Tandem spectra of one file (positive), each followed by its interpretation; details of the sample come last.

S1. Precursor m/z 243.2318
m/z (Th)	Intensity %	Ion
75.0440	100	C3H7O2+
76.0456	5
85.1010	46	C6H13+
86.1054	4
99.1161	17	C7H15+
113.1323	10	C8H17+
127.1472	7	C9H19+
Identity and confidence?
The ion is C15H31O2+. Eluted at 7.9 min.
Possible structures for C15H30O2 [M+H]+ (probability): Dodecyl propionate, CCCCCCCCCCCCOC(=O)CC 0.29 | none of these 0.71

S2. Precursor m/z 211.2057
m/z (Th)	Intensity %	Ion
82.0737	34
83.0865	31	C6H11+
85.1005	66	C6H13+
95.0846	100	C7H11+
96.0891	29
97.1015	42	C7H13+
99.1158	23	C7H15+
100.1246	17
109.0866	19
109.1055	19
111.1149	15
123.1302	15
150.0643	20
152.0412	17
170.0129	24
188.0244	14
193.1947	16	C14H25+ (H2O lost)
211.2046	60	C14H27O+ precursor
Best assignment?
The ion is C14H27O+. Eluted at 6.9 min.

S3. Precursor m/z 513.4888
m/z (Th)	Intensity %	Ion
95.0863	7	C7H11+
97.1013	4	C7H13+
109.1007	8	C8H13+
123.1178	5	C9H15+
239.2363	100	C16H31O+
240.2393	14
257.2474	70	C16H33O2+
258.2504	14
275.2595	4	C16H35O3+
298.2713	7
Annotation?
The ion is C32H65O4+. Eluted at 7.5 min.

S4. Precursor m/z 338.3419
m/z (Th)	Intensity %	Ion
95.0849	2	C7H11+
97.1010	3	C7H13+
100.0756	2	C5H10NO+
109.1015	2	C8H13+
111.1195	2
121.1011	1	C9H13+
128.1053	1
135.1180	1
139.1108	1	C9H15O+
142.1214	1	C8H16NO+
156.1367	1
226.2173	1	C14H28NO+
240.2329	1	C15H30NO+ (C7H14 lost)
303.3025	5	C22H39+ (H2O + NH3 lost)
304.3042	2
321.3136	15	C22H41O+ (NH3 lost)
322.3179	3
338.3410	100	C22H44NO+ precursor
What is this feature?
C22H44NO+; most likely C22H43NO as [M+H]+. No structure assigned. Eluted at 8.2 min.

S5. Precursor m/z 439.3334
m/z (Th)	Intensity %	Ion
159.0210	46	C6H8O3P+
160.0212	4
215.0825	100	C10H16O3P+
216.0836	6
233.0943	4
271.1440	32	C14H24O3P+
437.4310	4
439.3322	6	C26H48O3P+ precursor
Identity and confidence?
C26H48O3P+; most likely C26H47O3P as [M+H]+. No structure assigned. Class: Benzene and substituted derivatives. Eluted at 8.8 min.
Possible structures for C26H47O3P [M+H]+ (probability): (2,4-ditert-butylphenyl) dodecyl hydrogen phosphite, CCCCCCCCCCCCOP(O)Oc1ccc(C(C)(C)C)cc1C(C)(C)C 0.46 | [dodecoxy(octoxy)phosphoryl]benzene, CCCCCCCCCCCCOP(=O)(OCCCCCCCC)c1ccccc1 0.04 | none of these 0.50

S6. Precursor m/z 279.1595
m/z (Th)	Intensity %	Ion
149.0228	100	C8H5O3+
150.0246	10
167.0342	5	C8H7O4+
205.0873	15
206.0898	8
Best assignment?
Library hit: Dibutyl phthalate; C16H22O4; [M+H]+; CCCCOC(=O)c1ccccc1C(=O)OCCCC. The spectrum does not separate it from Diisobutyl phthalate (CC(C)COC(=O)c1ccccc1C(=O)OCC(C)C). Eluted at 6.2 min.

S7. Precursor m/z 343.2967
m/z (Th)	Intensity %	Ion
236.1361	5
240.2310	100	C15H30NO+
241.2333	15
241.2663	8
300.0715	6
321.0146	5
327.1217	4
343.2923	31	C19H39N2O3+ precursor
Identity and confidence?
The ion is C19H39N2O3+. Eluted at 4.7 min.

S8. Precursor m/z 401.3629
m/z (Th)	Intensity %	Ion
81.0705	44	C6H9+
95.1309	19
99.0804	100	C6H11O+
109.1020	36	C8H13+
111.1167	18	C8H15+
117.0902	59	C6H13O2+
187.1626	13
242.8591	16
267.2650	20
301.2458	21
325.3020	15
343.3506	14
383.3504	72	C24H47O3+ (H2O lost)
384.3460	58
384.4149	20
385.3349	20
399.2069	18
399.3074	14
Best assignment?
The ion is C24H49O4+. Eluted at 8.3 min.

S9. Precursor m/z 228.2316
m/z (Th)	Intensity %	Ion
85.1008	100	C6H13+
86.1053	14
99.1164	66	C7H15+
111.1192	5
113.1323	58	C8H17+
125.0935	8
127.1469	21	C9H19+
128.1522	5
163.9378	5
163.9667	6
169.1941	19	C12H25+ (C2H5NO lost)
170.1993	6
187.9664	5
What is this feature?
The ion is C14H30NO+. Eluted at 6.5 min.

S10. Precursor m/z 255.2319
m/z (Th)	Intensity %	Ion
85.0987	40
97.0995	36
99.1223	14
121.0972	17
127.1488	13	C9H19+
128.1569	13
139.1106	52	C9H15O+
141.9806	13
143.1001	25
164.1534	13
167.1437	18	C11H19O+ (C5H12O lost)
181.1582	22	C12H21O+ (C4H10O lost)
185.1514	12
195.2045	14
209.2019	13
219.2095	93	C16H27+ (2 H2O lost)
237.2219	100	C16H29O+ (H2O lost)
238.2195	15
Annotation?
The ion is C16H31O2+. Eluted at 7.3 min.

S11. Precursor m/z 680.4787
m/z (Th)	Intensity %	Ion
327.0735	9
383.1411	19	C22H24O4P+
384.1394	22
426.1955	8
439.2026	26	C26H32O4P+
441.2057	7
442.2054	8
495.2604	49
496.2704	16	C30H41O4P+•
551.3302	41	C34H48O4P+
552.3176	19
553.3354	8
607.3892	33	C38H56O4P+ (C4H11N lost)
608.3856	26	C37H55NO4P+ (C5H12 lost)
663.4515	100	C42H64O4P+ (NH3 lost)
664.3414	7
664.4523	76	C41H63NO4P+ (CH4 lost)
665.4619	15
Which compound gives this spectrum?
The ion is C42H67NO4P+. Eluted at 9.9 min.

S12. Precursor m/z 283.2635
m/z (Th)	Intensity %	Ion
81.0692	14	C6H9+
135.1161	22	C10H15+
139.1120	26	C9H15O+
143.1093	18
163.1460	14
165.1632	14	C12H21+
167.1447	20
181.1586	15	C12H21O+
185.1944	15
195.1736	13	C13H23O+ (C5H12O lost)
205.1954	14	C15H25+ (C3H10O2 lost)
209.1931	17
213.1796	15
227.1993	26	C14H27O2+ (C4H8 lost)
247.2408	36	C18H31+ (2 H2O lost)
248.2411	14
265.2519	100	C18H33O+ (H2O lost)
283.2651	22	C18H35O2+ precursor
Best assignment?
The ion is C18H35O2+. Eluted at 7.7 min.

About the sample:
Source: Homo sapiens
Instrument: maXis
Study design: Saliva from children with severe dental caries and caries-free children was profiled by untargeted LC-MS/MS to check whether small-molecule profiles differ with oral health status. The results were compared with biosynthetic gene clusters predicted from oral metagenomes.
Dentition stage: Mixed
Extract: methanol-water (4:1)
Method: C18 reverse phase, ESI positive, maXis
Clinical group: healthy, caries free
Material: saliva
Data set: Children Saliva
Keywords: Saliva Childhood Caries Health
Accession: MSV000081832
